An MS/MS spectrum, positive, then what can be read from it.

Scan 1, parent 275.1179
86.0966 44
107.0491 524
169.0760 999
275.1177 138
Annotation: Composition C18H15N2O+; not identified further. RT = 2.8 min.
Annotated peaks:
m/z 107.0491 C7H7O+
m/z 169.0760 C11H9N2+
m/z 275.1177 C18H15N2O+ precursor
Structure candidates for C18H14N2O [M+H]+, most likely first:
4-[(2-hydroxyphenyl)methylamino]naphthalene-1-carbonitrile, N#Cc1ccc(NCc2ccccc2O)c2ccccc12: 0.12
other: 0.88

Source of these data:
Organism or sample type: Cucumis melo and Bacillus subtilis
Acquired on: Q Exactive
Preparation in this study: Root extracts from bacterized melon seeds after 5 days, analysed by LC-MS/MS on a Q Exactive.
Time: 5 days
Material: seed root
Strain: FZB42
Setting: root position: inicio
Project: Bacterized roots 3
